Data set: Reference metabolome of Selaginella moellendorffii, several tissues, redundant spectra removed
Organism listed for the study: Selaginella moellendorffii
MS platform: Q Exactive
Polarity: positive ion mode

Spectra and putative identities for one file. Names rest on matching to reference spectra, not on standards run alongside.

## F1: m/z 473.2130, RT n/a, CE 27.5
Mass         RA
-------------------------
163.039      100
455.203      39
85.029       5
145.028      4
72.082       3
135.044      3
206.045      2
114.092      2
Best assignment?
Fragment formulas: 455.203 C21H31N2O9+, 163.039 C9H7O3+, 145.028 C9H5O2+, 85.029 C4H5O2+. Level 4: C21H32N2O10 | [M+H]+.

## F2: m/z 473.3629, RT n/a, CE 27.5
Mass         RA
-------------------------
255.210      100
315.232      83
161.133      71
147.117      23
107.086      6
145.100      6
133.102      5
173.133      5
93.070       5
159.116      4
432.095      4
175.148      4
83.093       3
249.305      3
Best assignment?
Fragments: 315.232 C21H31O2+, 255.210 C19H27+. C30H49O4+; most likely C30H48O4 as [M+H]+. No structure assigned. Class: Prenol lipids. Estimated probability 0.79.
Possible structures for C30H48O4 [M+H]+ (probability): CC(=O)OC1CCC2(C)C(CCC3C2CCC2(C)C3CC3OC4(CCCC(C)CO4)C(C)C32)C1 (in silico), p=8%; CC(=O)OC1CCC2(C)C(CCC3C2CCC2(C)C3CC3OC4(CCC(C)(C)CO4)C(C)C32)C1 (in silico), p=6%; CC(=O)OC1CCC2(C)C(CCC3C2CCC2(C)C3CC3OC4(CC(C)C(C)CO4)C(C)C32)C1 (in silico), p=4%; not listed, p=82%

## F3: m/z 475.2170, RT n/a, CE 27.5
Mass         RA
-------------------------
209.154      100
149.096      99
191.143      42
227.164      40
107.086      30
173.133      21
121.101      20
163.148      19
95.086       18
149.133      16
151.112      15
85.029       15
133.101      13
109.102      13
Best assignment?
Main product ions: 227.164 C13H23O3+, 209.154 C13H21O2+, 191.143 C13H19O+, 173.133 C13H17+, 149.096 C10H13O+, 107.086 C8H11+. Composition C22H35O11+; not identified further. Estimated probability 1.00.

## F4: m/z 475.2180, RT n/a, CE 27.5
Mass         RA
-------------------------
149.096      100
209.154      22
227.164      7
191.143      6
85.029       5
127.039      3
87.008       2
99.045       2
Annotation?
Composition C22H35O11+; not identified further. Estimated probability 0.92.

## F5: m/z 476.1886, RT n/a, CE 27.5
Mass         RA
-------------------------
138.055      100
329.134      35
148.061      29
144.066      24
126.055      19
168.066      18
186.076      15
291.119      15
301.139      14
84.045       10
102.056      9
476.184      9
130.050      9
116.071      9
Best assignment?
Level 3: C19H29N3O11 | [M+H]+ | (anNAM)-Ae or isomer | C(C)(OC1C(O)C2COC(O2)C1NC(C)=O)C(=O)NC(C)C(=O)NC(CCC(=O)O)C(=O)O. Compound class: Organic acids and derivatives / Carboxylic acids and derivatives.

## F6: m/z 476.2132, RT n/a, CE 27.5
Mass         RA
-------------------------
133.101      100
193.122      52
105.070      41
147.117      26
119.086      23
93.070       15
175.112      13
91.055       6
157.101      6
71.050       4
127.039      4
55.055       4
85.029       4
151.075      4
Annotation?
Assigned ions: 193.122 C12H17O2+, 147.117 C11H15+, 133.101 C10H13+, 119.086 C9H11+, 105.070 C8H9+, 93.070 C7H9+. C21H34NO11+; most likely C21H30O11 as [M+NH4]+. No structure assigned. Estimated probability 0.98.

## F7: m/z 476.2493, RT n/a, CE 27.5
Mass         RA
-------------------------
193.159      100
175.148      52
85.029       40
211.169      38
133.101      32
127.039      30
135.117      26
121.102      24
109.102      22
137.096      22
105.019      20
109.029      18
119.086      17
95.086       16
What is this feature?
C22H38NO10+; most likely C22H34O10 as [M+NH4]+. No structure assigned. Estimated probability 0.96.

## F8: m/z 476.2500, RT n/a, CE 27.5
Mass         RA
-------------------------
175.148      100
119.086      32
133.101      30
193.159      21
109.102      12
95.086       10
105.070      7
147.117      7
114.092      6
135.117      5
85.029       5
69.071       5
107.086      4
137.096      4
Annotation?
Fragment formulas: 193.159 C13H21O+, 175.148 C13H19+, 133.101 C10H13+, 119.086 C9H11+, 109.102 C8H13+, 95.086 C7H11+. C22H38NO10+; most likely C22H34O10 as [M+NH4]+. No structure assigned. Estimated probability 0.94.
Possible structures for C22H34O10 [M+NH4]+ (probability): CC1=CC(=O)CC(C)(C)C1CCC(C)OC1OC(COC(=O)CC(=O)O)C(O)C(O)C1O, p=26%; not listed, p=74%

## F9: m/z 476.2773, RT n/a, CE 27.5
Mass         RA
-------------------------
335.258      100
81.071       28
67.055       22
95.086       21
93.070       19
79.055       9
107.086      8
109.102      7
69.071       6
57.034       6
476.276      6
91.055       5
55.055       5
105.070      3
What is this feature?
Main product ions: 335.258 C21H35O3+, 81.071 C6H9+. Level 3: LPE 18:3 | C23H42NO7P | [M+H]+. The chain is known only by its carbons and double bonds.

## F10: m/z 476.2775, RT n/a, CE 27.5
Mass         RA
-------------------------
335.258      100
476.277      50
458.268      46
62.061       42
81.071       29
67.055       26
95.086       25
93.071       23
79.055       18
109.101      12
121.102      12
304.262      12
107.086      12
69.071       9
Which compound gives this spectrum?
Lipid: LPE 18:3 (C23H42NO7P, [M+H]+). The chain is known only by its carbons and double bonds.

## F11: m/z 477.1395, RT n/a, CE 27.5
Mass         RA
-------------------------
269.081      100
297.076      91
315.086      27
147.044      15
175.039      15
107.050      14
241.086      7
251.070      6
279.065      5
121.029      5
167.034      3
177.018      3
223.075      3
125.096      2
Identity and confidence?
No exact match. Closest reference: Hovetrichoside C, O=C1c2c(OC3OC(CO)C(O)C(O)C3O)cc(O)cc2OC1(O)Cc1ccc(O)cc1 ([M+H]+ 451.1235), shifted by +26.0157 (+C2H2). Ion C23H25O11+, neutral C23H24O11. The formula is firmer than the structure.

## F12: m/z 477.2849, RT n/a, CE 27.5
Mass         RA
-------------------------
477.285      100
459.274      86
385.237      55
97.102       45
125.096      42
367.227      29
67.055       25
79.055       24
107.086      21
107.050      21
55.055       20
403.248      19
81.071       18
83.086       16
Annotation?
Composition C27H41O7+; not identified further. Estimated probability 0.95.
